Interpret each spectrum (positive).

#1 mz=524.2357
136.076 <100> C8H10NO+
249.159 <51> C14H21N2O2+
248.088 <38> C8H14N3O6+
231.062 <34> C8H11N2O6+
86.096 <25> C5H12N+
279.096 <20>
213.052 <19> C11H7N3O2+•
133.061 <19> C4H9N2O3+
249.089 <17>
277.153 <14>
207.111 <12>
392.183 <12>
244.123 <12> C19H16+•
230.078 <12>
137.081 <11>
411.157 <11> C22H23N2O6+ (loss of CH11N3O3)
185.055 <11> C7H9N2O4+
232.064 <10>
151.812 <8>
98.060 <8> C5H8NO+
119.049 <8> C8H7O+
221.165 <8> C13H21N2O+
186.129 <7> C13H16N+
251.167 <7>
139.045 <7>
196.023 <7>
300.178 <7> C10H26N3O7+
52.904 <6>
Identity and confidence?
Likely formula C23H33N5O9 ([M+H]+, ion C23H34N5O9+). Likely class: Polypeptides. Elutes at 162 s.

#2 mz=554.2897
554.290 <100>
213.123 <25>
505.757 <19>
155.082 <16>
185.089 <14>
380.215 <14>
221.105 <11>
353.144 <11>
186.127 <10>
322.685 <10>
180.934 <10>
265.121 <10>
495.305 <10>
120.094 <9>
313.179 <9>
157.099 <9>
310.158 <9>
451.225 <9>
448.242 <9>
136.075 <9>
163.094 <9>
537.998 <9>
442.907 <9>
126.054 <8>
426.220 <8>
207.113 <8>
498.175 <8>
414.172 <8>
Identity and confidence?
No annotation. Elutes at 186 s.

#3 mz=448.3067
337.253 <100> C24H33O+ (loss of C2H9NO4)
209.132 <74> C16H17+
412.282 <70> C26H38NO3+ (loss of 2 H2O)
227.142 <50> C16H19O+
319.246 <49> C17H35O5+ (loss of C9H7N)
143.085 <39> C11H11+
229.157 <35> C16H21O+
158.080 <32> C7H12NO3+
413.296 <30>
159.121 <28>
211.147 <26> C16H19+
183.116 <24> C14H15+
223.148 <24> C17H19+
228.181 <23>
185.132 <23> C14H17+
107.085 <22> C8H11+
199.150 <20>
296.242 <20>
169.097 <20>
105.066 <20>
225.163 <20> C17H21+
227.180 <20> C17H23+
255.171 <20>
187.148 <19> C14H19+
214.164 <19>
129.071 <18>
241.158 <18> C17H21O+
173.130 <18>
Identity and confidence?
Ion formula C26H42NO5+; adduct and structure open. Likely class: Steroids and steroid derivatives. Elutes at 304 s.

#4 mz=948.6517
466.319 <100> C32H40N3+
488.300 <56> C28H42NO6+
467.319 <34> C23H47O9+
430.296 <30> C26H40NO4+
448.304 <24> C26H42NO5+
412.286 <20>
483.348 <17> C31H47O4+
431.301 <17> C23H43O7+
413.291 <16> C23H41O6+
449.312 <15> C23H45O8+
931.632 <11>
468.329 <7>
337.249 <6> C19H33N2O3+
932.631 <6>
933.640 <5>
451.339 <5>
504.259 <5> C27H38NO8+
640.698 <5>
676.165 <4>
418.679 <4>
427.172 <4>
489.296 <4> C27H41N2O6+
384.995 <4>
431.360 <4>
306.270 <4>
315.206 <4> C19H27N2O2+
489.399 <4>
859.998 <4>
What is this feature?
Ion formula C52H90N3O12+; adduct and structure open. This ion alone may not settle the call. Elutes at 306 s.

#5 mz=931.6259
430.298 <100> C29H38N2O+•
466.316 <63> C26H44NO6+
412.283 <62> C26H38NO3+
431.297 <47> C23H43O7+
413.285 <44>
467.323 <32>
448.308 <26>
449.317 <16>
337.254 <12> C24H33O+
770.293 <11>
412.342 <10> C24H46NO4+
567.263 <9>
355.188 <9>
668.182 <9>
490.314 <9> C28H44NO6+
548.860 <9>
711.140 <9>
269.075 <8> C11H13N2O6+
366.200 <8>
451.284 <8> C29H39O4+
465.233 <8>
466.249 <8>
115.091 <8>
376.447 <8>
427.168 <8>
168.978 <8>
468.314 <8> C22H46NO9+
471.233 <8>
Which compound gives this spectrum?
Ion formula C52H87N2O12+; adduct and structure open. Elutes at 306 s.

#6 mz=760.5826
184.075 <100> C12H10NO+
437.194 <28>
274.094 <25>
204.087 <19> C8H14NO5+
339.293 <19> C24H37N+•
264.268 <17> C18H34N+
345.207 <13> C21H29O4+
438.190 <12>
240.171 <12> C10H27NO3P+
140.139 <11>
223.006 <11>
366.135 <11>
408.756 <11>
423.188 <11>
263.205 <10>
459.112 <10>
207.133 <10>
447.028 <10>
185.074 <9>
550.560 <9>
215.132 <9>
506.238 <9>
393.157 <9>
142.950 <9>
218.006 <9> C3H9NO8P+
578.925 <9>
136.109 <9>
448.812 <9>
What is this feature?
[M+H]+ of PC 34:1, C42H82NO8P (rule-based lipid annotation). Only the total of carbons and double bonds is known. Elutes at 382 s.

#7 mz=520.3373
184.075 <100> C12H10NO+
337.274 <33> C21H37O3+ (loss of C5H14NO4P)
104.106 <31> C5H14NO+
460.259 <19> C23H41O7P+•
104.129 <18>
125.001 <17>
279.165 <15>
263.163 <15> C16H23O3+
266.190 <15> C19H24N+
349.104 <13>
106.052 <13>
137.141 <13>
245.234 <13>
217.130 <13>
248.157 <12>
504.339 <12>
147.117 <12> C11H15+
336.040 <12>
475.306 <12>
185.067 <11> C8H11NO4+•
256.890 <11>
305.175 <11>
350.279 <11>
95.084 <11>
240.060 <11>
244.267 <11>
166.068 <11>
287.126 <11> C10H24O7P+
What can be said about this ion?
Level 3: LPC 18:2 | C26H50NO7P | [M+H]+. Elutes at 383 s.

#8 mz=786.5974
184.074 <100> C5H15NO4P+
605.548 <87> C39H73O4+ (loss of C5H12NO4P)
603.525 <25>
606.556 <17> C35H77NO4P+ (loss of C9H8O4)
339.298 <15>
109.103 <11>
81.069 <10> C6H9+
168.071 <10>
602.526 <10>
137.130 <9>
281.138 <9> C15H21O5+
321.205 <9> C19H29O4+
352.280 <9>
265.244 <9>
582.394 <9>
784.581 <9>
193.200 <8>
353.287 <8>
754.398 <8>
605.677 <8>
120.969 <8> C2H2O4P+
313.278 <8>
583.344 <8>
84.043 <8>
335.963 <8>
262.113 <7>
343.338 <7> C25H43+
481.297 <7>
Identity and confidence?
Level 3: PC 36:2 | C44H84NO8P | [M+H]+. Elutes at 405 s.

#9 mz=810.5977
184.075 <100> C12H10NO+
810.595 <13> C46H85NO8P+ (precursor)
207.999 <10> C5H7NO6P+
185.079 <8>
274.092 <8>
605.556 <7>
338.289 <6>
139.087 <6>
204.097 <5>
121.100 <5> C9H13+
339.289 <5> C21H39O3+
239.233 <5>
264.264 <5>
77.949 <5>
96.093 <5>
247.240 <5> C18H31+
348.117 <5>
129.024 <5>
547.139 <5>
102.006 <4>
307.183 <4>
165.168 <4>
346.687 <4>
374.286 <4> C27H36N+
622.936 <4>
751.540 <4>
120.969 <4> C2H2O4P+
337.284 <4> C18H42O3P+
Annotation?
PC 38:4, C46H84NO8P, [M+H]+; phosphatidylcholine by its class-specific fragments. Only the total of carbons and double bonds is known. Elutes at 416 s.

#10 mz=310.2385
107.050 <100> C7H7O+
149.056 <13>
111.079 <13>
108.051 <11>
203.142 <9>
163.110 <8> C11H15O+ (loss of C7H17NO2)
115.055 <7> C9H7+ (loss of C9H25NO3)
81.068 <7>
148.088 <7>
181.086 <6> C10H13O3+ (loss of C8H19N)
211.082 <6>
293.238 <6>
231.121 <6>
162.210 <6>
104.058 <6>
103.052 <6>
165.132 <6>
254.951 <5>
308.285 <5>
183.134 <5>
97.068 <5>
149.096 <5> C10H13O+ (loss of C8H19NO2)
108.091 <5>
205.116 <5>
241.121 <5>
245.107 <5>
93.067 <5>
219.179 <5>
Best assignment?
Ion formula C18H32NO3+; adduct and structure open. Elutes at 454 s.

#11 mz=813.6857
184.074 <100> C5H15NO4P+
207.999 <17>
185.078 <11>
138.054 <6>
366.141 <6>
186.081 <5>
204.085 <4>
274.093 <4>
811.602 <4>
813.683 <4> C47H94N2O6P+ (precursor)
86.094 <4>
631.563 <3>
125.004 <3>
264.270 <3>
337.268 <3>
265.274 <3>
446.239 <3>
632.555 <3>
605.551 <3>
78.050 <2>
795.678 <2>
82.940 <2>
460.294 <2>
368.326 <2>
627.529 <2>
628.544 <2>
69.036 <2>
168.064 <2>
Annotation?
SM 42:2;O2, C47H93N2O6P, [M+H]+; sphingomyelin by its class-specific fragments. Elutes at 454 s.

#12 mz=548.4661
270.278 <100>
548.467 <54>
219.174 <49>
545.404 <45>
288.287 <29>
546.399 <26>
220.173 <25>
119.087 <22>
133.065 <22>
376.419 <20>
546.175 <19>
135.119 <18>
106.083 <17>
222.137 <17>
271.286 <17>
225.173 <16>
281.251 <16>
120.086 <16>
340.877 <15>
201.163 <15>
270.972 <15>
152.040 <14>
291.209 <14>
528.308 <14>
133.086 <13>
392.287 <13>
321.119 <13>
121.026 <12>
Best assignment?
Unassigned. Elutes at 502 s.

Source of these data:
Organism listed for the study: Pseudomonas aeruginosa group
Acquired on: maXis
Material: sputum (uncultured)
Study: WinCF pH Experiments
